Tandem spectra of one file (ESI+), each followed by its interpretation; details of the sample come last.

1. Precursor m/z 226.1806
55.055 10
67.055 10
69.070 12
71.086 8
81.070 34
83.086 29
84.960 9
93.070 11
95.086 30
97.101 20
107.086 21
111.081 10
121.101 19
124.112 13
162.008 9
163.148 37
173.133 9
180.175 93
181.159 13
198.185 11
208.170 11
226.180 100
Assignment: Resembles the [M+H-H2O]+ spectrum of FA 13:1;O2 (m/z 227.1642); the precursor differs by +HN -O. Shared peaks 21, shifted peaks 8. That gives C13H24NO2+. Reads as O replaced by NH (such as acid to amide). The link is tentative. RT = 4.3 min.
Assigned peaks: 55.055 C4H7+; 67.055 C5H7+; 69.070 C5H9+; 71.086 C5H11+; 81.070 C6H9+; 83.086 C6H11+; 93.070 C7H9+; 95.086 C7H11+; 97.101 C7H13+; 107.086 C8H11+; 111.081 C7H11O+; 121.101 C9H13+; 124.112 C8H14N+; 163.148 C12H19+ loss of CH5NO2; 180.175 C12H22N+ loss of CH2O2; 181.159 C12H21O+ loss of CH3NO; 226.180 C13H24NO2+ precursor

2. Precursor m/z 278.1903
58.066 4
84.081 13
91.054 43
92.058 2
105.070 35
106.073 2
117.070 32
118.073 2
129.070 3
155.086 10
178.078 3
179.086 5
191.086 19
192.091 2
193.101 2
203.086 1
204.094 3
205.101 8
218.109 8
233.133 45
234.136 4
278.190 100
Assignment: [M+H]+, C20H23N, CN(C)CCC=C1c2ccccc2CCc2ccccc21, Amitriptyline [level 2]. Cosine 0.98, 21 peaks. RT = 4.4 min.
Assigned peaks: 58.066 C3H8N+ dimethyliminium; 84.081 C5H10N+; 91.054 C7H7+ benzyl/tropylium; 105.070 C8H9+; 117.070 C9H9+; 129.070 C10H9+; 155.086 C12H11+; 179.086 C14H11+ loss of C6H13N; 191.086 C15H11+ loss of C5H13N; 193.101 C15H13+ loss of C5H11N; 205.101 C16H13+ loss of C4H11N; 218.109 C17H14+•; 233.133 C18H17+ loss of C2H7N; 278.190 C20H24N+ precursor

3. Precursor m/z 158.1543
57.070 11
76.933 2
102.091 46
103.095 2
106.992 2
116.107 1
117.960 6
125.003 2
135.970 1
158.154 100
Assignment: Ion C9H20NO+, likely [M+H]+ of C9H19NO; structure open. RT = 4.6 min.
Assigned peaks: 57.070 C4H9+; 102.091 C5H12NO+ loss of C4H8; 158.154 C9H20NO+ precursor

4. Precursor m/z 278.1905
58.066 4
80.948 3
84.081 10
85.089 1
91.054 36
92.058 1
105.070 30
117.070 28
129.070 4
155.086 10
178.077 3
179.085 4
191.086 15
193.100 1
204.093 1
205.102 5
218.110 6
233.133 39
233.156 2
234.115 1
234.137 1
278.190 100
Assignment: C20H23N, seen as [M+H]+. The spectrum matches Amitriptyline, CN(C)CCC=C1c2ccccc2CCc2ccccc21 (MSI level 2). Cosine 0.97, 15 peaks. RT = 4.9 min.
Assigned peaks: 58.066 C3H8N+ dimethyliminium; 84.081 C5H10N+; 91.054 C7H7+ benzyl/tropylium; 105.070 C8H9+; 117.070 C9H9+; 129.070 C10H9+; 155.086 C12H11+; 179.085 C14H11+ loss of C6H13N; 191.086 C15H11+ loss of C5H13N; 205.102 C16H13+ loss of C4H11N; 218.110 C17H14+•; 233.133 C18H17+ loss of C2H7N; 278.190 C20H24N+ precursor

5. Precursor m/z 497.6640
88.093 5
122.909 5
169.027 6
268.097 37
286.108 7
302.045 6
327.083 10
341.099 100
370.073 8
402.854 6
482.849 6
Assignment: Not annotated. RT = 5.4 min

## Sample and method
MS platform: Q Exactive
Preparation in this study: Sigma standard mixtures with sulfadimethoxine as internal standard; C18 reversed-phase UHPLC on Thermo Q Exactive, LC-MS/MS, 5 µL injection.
Sample metadata: run type: standard; material: six-compound sulfonamide standard mix (sulfamethizole, sulfachloropyridazine, sulfadimethoxine and others); method: C18 reversed-phase UHPLC, Q Exactive, LC-MS/MS
Dataset: ONR - Primary - Standards
Keywords: metabolomics, ONR, SEED, Standards
Repository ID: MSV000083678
